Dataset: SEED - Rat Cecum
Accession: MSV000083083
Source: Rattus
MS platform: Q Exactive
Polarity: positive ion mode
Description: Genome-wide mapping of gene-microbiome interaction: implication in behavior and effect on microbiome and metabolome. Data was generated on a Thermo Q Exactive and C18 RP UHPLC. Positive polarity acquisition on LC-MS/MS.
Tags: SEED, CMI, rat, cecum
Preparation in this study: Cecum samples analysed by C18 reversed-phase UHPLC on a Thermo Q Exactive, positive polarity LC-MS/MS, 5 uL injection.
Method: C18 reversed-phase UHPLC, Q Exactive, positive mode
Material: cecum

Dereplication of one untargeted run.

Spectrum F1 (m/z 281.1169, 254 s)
> 105.070 (I=374)
> 107.049 (I=632) "C7H7O+ (C11H10O2 lost)"
> 133.065 (I=10000) "C9H9O+ (C9H8O2 lost)"
> 134.068 (I=428)
> 149.060 (I=976) "C9H9O2+ (C9H8O lost)"
> 235.112 (I=221)
> 245.096 (I=729) "C18H13O+ (2 H2O lost)"
> 263.106 (I=1636) "C18H15O2+ (H2O lost)"
> 281.117 (I=2048) "C18H17O3+ precursor"
Annotation: Composition C18H17O3+; not identified further. Class: Furanoid lignans. (p = 0.98).
Chance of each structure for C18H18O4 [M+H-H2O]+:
- Enterolactone, O=C1OCC(Cc2cccc(O)c2)C1Cc1cccc(O)c1, p=0.30
- none of these, p=0.70

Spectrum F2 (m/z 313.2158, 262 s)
> 85.065 (I=2108) "C5H9O+"
> 107.086 (I=861) "C8H11+"
> 145.102 (I=775) "C11H13+ (C10H16O2 lost)"
> 147.117 (I=709) "C11H15+ (C10H14O2 lost)"
> 157.102 (I=815) "C12H13+ (C9H16O2 lost)"
> 159.118 (I=873) "C12H15+ (C9H14O2 lost)"
> 173.134 (I=690)
> 183.117 (I=845) "C14H15+ (C7H14O2 lost)"
> 248.901 (I=766)
> 251.181 (I=766)
> 253.194 (I=3848) "C19H25+ (C2H4O2 lost)"
> 271.206 (I=786) "C19H27O+ (C2H2O lost)"
> 295.206 (I=2397) "C21H27O+ (H2O lost)"
> 313.216 (I=10000) "C21H29O2+ precursor"
Annotation: Composition C21H29O2+; not identified further. (p = 1.00).
Chance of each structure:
- dydrogesterone, CC(=O)C1CCC2C3C=CC4=CC(=O)CCC4(C)C3CCC12C as [M+H]+, p=0.10
- 11alpha,12alpha-Epoxy-5beta-pregnane-3,20-dione, CC(=O)C1CCC2C3CCC4CC(=O)CCC4(C)C3C3OC3C12C as [M+H-H2O]+, p=0.07
- CC(=O)C1CCC2C3=CCC4CC(=O)CCC4(C)C3CC(O)C12C as [M+H-H2O]+ (in silico), p=0.03
- none of these, p=0.80

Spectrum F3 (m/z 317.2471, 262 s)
> 81.070 (I=790) "C6H9+"
> 109.101 (I=941) "C8H13+"
> 121.101 (I=994) "C9H13+ (C12H20O2 lost)"
> 123.117 (I=878) "C9H15+ (C12H18O2 lost)"
> 133.101 (I=1137) "C10H13+ (C11H20O2 lost)"
> 135.117 (I=986) "C10H15+ (C11H18O2 lost)"
> 145.101 (I=1006) "C11H13+ (C10H20O2 lost)"
> 149.133 (I=1066) "C11H17+ (C10H16O2 lost)"
> 159.117 (I=1302) "C12H15+ (C9H18O2 lost)"
> 175.148 (I=1144) "C13H19+ (C8H14O2 lost)"
> 281.225 (I=3972) "C21H29+ (2 H2O lost)"
> 299.204 (I=1443)
> 299.236 (I=5122) "C21H31O+ (H2O lost)"
> 317.247 (I=10000) "C21H33O2+ precursor"
Annotation: Composition C21H33O2+; not identified further. Class: Steroids and steroid derivatives. (p = 1.00).
Chance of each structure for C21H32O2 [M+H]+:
- CC(=O)C1=CCC2C3CCC4CC(O)CCC4(C)C3CCC12C, p=0.23
- CC(=O)C1CC(=O)C2C3CCC4CCCCC4(C)C3CCC12C, p=0.03
- none of these, p=0.74

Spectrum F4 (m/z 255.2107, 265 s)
> 81.070 (I=461) "C6H9+ (C13H18 lost)"
> 84.960 (I=560)
> 93.070 (I=438) "C7H9+ (C12H18 lost)"
> 95.086 (I=519) "C7H11+ (C12H16 lost)"
> 131.085 (I=374) "C10H11+ (C9H16 lost)"
> 145.101 (I=1467) "C11H13+ (C8H14 lost)"
> 147.117 (I=397) "C11H15+ (C8H12 lost)"
> 157.061 (I=1326)
> 159.117 (I=1356) "C12H15+ (C7H12 lost)"
> 173.132 (I=750) "C13H17+ (C6H10 lost)"
> 176.939 (I=466)
> 204.933 (I=506)
> 232.928 (I=1271)
> 255.210 (I=10000) "C19H27+ precursor"
Annotation: Composition C19H27+; not identified further. (p = 0.94).
Chance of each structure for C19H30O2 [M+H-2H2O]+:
- androst-5-en-3beta,17beta-diol, CC12CCC(O)CC1=CCC1C2CCC2(C)C(O)CCC12, p=0.28
- CC12C=CCC1C1C(O)CC3CC(O)CCC3(C)C1CC2, p=0.14
- Cetadiol, CC12CCC3C(CC=C4CC(O)CCC43C)C1CC(O)C2, p=0.05
- none of these, p=0.53

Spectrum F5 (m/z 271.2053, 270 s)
> 55.921 (I=418)
> 62.885 (I=339)
> 84.960 (I=508)
> 95.086 (I=538) "C7H11+ (C12H16O lost)"
> 105.070 (I=456) "C8H9+ (C11H18O lost)"
> 107.085 (I=807) "C8H11+ (C11H16O lost)"
> 133.101 (I=413) "C10H13+ (C9H14O lost)"
> 147.117 (I=1663) "C11H15+ (C8H12O lost)"
> 159.117 (I=638) "C12H15+ (C7H12O lost)"
> 161.132 (I=603) "C12H17+ (C7H10O lost)"
> 197.133 (I=537) "C15H17+ (C4H10O lost)"
> 213.164 (I=881) "C16H21+ (C3H6O lost)"
> 253.195 (I=3625) "C19H25+ (H2O lost)"
> 271.205 (I=10000) "C19H27O+ precursor"
Annotation: Composition C19H27O+; not identified further. Class: Steroids and steroid derivatives. (p = 1.00).
Chance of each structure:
- CC12CCC(O)CC1=CC=C1C2CCC2(C)C(O)CCC12 as [M+H-H2O]+, p=0.18
- CC12CCC3C(=CC=C4CCCCC43C)C1CCC2=O as [M+H]+, p=0.07
- beta-AET, CC12CCC(O)CC1=CC(O)C1C2CCC2(C)C(O)CCC12 as [M+H-2H2O]+, p=0.06
- none of these, p=0.69

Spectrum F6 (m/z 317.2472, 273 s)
> 81.070 (I=3467) "C6H9+"
> 93.070 (I=2771) "C7H9+"
> 95.085 (I=7075) "C7H11+"
> 107.085 (I=4253) "C8H11+"
> 109.101 (I=3914) "C8H13+"
> 121.101 (I=4456) "C9H13+ (C12H20O2 lost)"
> 135.117 (I=4338) "C10H15+ (C11H18O2 lost)"
> 147.117 (I=3064) "C11H15+ (C10H18O2 lost)"
> 149.132 (I=5474) "C11H17+ (C10H16O2 lost)"
> 163.148 (I=3896) "C12H19+ (C9H14O2 lost)"
> 177.164 (I=3083) "C13H21+ (C8H12O2 lost)"
> 189.164 (I=3047) "C14H21+ (C7H12O2 lost)"
> 257.226 (I=3958) "C19H29+ (C2H4O2 lost)"
> 317.247 (I=10000) "C21H33O2+ precursor"
Annotation: Composition C21H33O2+; not identified further. (p = 1.00)

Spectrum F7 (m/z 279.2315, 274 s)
> 67.055 (I=7812) "C5H7+"
> 81.070 (I=9141) "C6H9+ (C12H22O2 lost)"
> 85.101 (I=1456) "C6H13+ (C12H18O2 lost)"
> 93.070 (I=1181) "C7H9+ (C11H22O2 lost)"
> 95.086 (I=10000) "C7H11+ (C11H20O2 lost)"
> 107.086 (I=794) "C8H11+ (C10H20O2 lost)"
> 109.101 (I=4065) "C8H13+ (C10H18O2 lost)"
> 113.096 (I=3455) "C7H13O+ (C11H18O lost)"
> 121.101 (I=961) "C9H13+ (C9H18O2 lost)"
> 123.117 (I=1189) "C9H15+ (C9H16O2 lost)"
> 137.132 (I=903) "C10H17+ (C8H14O2 lost)"
> 149.132 (I=1135) "C11H17+ (C7H14O2 lost)"
> 173.133 (I=1073)
> 279.233 (I=8652) "C18H31O2+ precursor"
Annotation: Composition C18H31O2+; not identified further. Class: Fatty Acyls. (p = 1.00)

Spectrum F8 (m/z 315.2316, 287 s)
> 95.085 (I=1340) "C7H11+"
> 107.085 (I=958) "C8H11+"
> 109.101 (I=924) "C8H13+"
> 119.085 (I=1047) "C9H11+ (C12H20O2 lost)"
> 121.101 (I=1105) "C9H13+ (C12H18O2 lost)"
> 133.101 (I=1130) "C10H13+ (C11H18O2 lost)"
> 147.117 (I=1074) "C11H15+ (C10H16O2 lost)"
> 159.117 (I=962) "C12H15+ (C9H16O2 lost)"
> 161.132 (I=892) "C12H17+ (C9H14O2 lost)"
> 173.132 (I=788) "C13H17+ (C8H14O2 lost)"
> 255.210 (I=2415) "C19H27+ (C2H4O2 lost)"
> 273.221 (I=1698) "C19H29O+ (C2H2O lost)"
> 297.221 (I=3381) "C21H29O+ (H2O lost)"
> 315.232 (I=10000) "C21H31O2+ precursor"
Annotation: Composition C21H31O2+; not identified further. Class: Steroids and steroid derivatives. (p = 1.00)

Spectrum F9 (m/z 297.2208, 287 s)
> 85.065 (I=1573) "C5H9O+"
> 95.085 (I=944) "C7H11+"
> 121.101 (I=1160) "C9H13+ (C12H16O lost)"
> 145.101 (I=961) "C11H13+ (C10H16O lost)"
> 157.101 (I=845) "C12H13+ (C9H16O lost)"
> 159.117 (I=889) "C12H15+ (C9H14O lost)"
> 171.117 (I=1434) "C13H15+ (C8H14O lost)"
> 183.117 (I=840) "C14H15+ (C7H14O lost)"
> 223.148 (I=856) "C17H19+ (C4H10O lost)"
> 239.179 (I=861) "C18H23+ (C3H6O lost)"
> 241.159 (I=855) "C17H21O+ (C4H8 lost)"
> 253.195 (I=1085) "C19H25+ (C2H4O lost)"
> 279.210 (I=1781) "C21H27+ (H2O lost)"
> 297.221 (I=10000) "C21H29O+ precursor"
Annotation: Composition C21H29O+; not identified further. Class: Steroids and steroid derivatives. (p = 0.96)

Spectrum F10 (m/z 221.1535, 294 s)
> 81.070 (I=553) "C6H9+ (C8H12O2 lost)"
> 105.070 (I=1111) "C8H9+ (C6H12O2 lost)"
> 107.086 (I=346)
> 119.086 (I=1992) "C9H11+ (C5H10O2 lost)"
> 133.101 (I=834) "C10H13+ (C4H8O2 lost)"
> 138.959 (I=797)
> 156.969 (I=1732)
> 159.117 (I=546) "C12H15+ (C2H6O2 lost)"
> 161.133 (I=10000) "C12H17+ (C2H4O2 lost)"
> 162.136 (I=478)
> 165.091 (I=505) "C10H13O2+ (C4H8 lost)"
> 175.148 (I=406) "C13H19+ (CH2O2 lost)"
> 203.143 (I=1140) "C14H19O+ (H2O lost)"
> 221.154 (I=1914) "C14H21O2+ precursor"
Annotation: Composition C14H21O2+; not identified further. (p = 1.00)

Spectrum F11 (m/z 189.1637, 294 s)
> 55.055 (I=714) "C4H7+ (C10H14 lost)"
> 81.070 (I=1689) "C6H9+ (C8H12 lost)"
> 91.054 (I=1450) "C7H7+ (C7H14 lost)"
> 93.070 (I=1620) "C7H9+ (C7H12 lost)"
> 95.086 (I=2571) "C7H11+ (C7H10 lost)"
> 105.070 (I=2639) "C8H9+ (C6H12 lost)"
> 107.086 (I=2372) "C8H11+ (C6H10 lost)"
> 109.101 (I=628) "C8H13+ (C6H8 lost)"
> 119.086 (I=4355) "C9H11+ (C5H10 lost)"
> 133.101 (I=4771) "C10H13+ (C4H8 lost)"
> 147.117 (I=3108) "C11H15+ (C3H6 lost)"
> 149.023 (I=678)
> 161.133 (I=1248) "C12H17+ (C2H4 lost)"
> 189.164 (I=10000) "C14H21+ precursor"
Annotation: Composition C14H21+; not identified further. (p = 1.00)

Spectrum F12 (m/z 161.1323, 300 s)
> 70.057 (I=465)
> 78.931 (I=706)
> 81.070 (I=1624) "C6H9+ (C6H8 lost)"
> 84.960 (I=479)
> 91.055 (I=1000) "C7H7+ (C5H10 lost)"
> 93.070 (I=597) "C7H9+ (C5H8 lost)"
> 97.904 (I=380)
> 105.070 (I=4883) "C8H9+ (C4H8 lost)"
> 119.086 (I=4910) "C9H11+ (C3H6 lost)"
> 119.957 (I=1986)
> 133.064 (I=442)
> 133.101 (I=3735) "C10H13+ (C2H4 lost)"
> 137.987 (I=424)
> 161.133 (I=10000) "C12H17+ precursor"
Annotation: Composition C12H17+; not identified further. (p = 1.00)
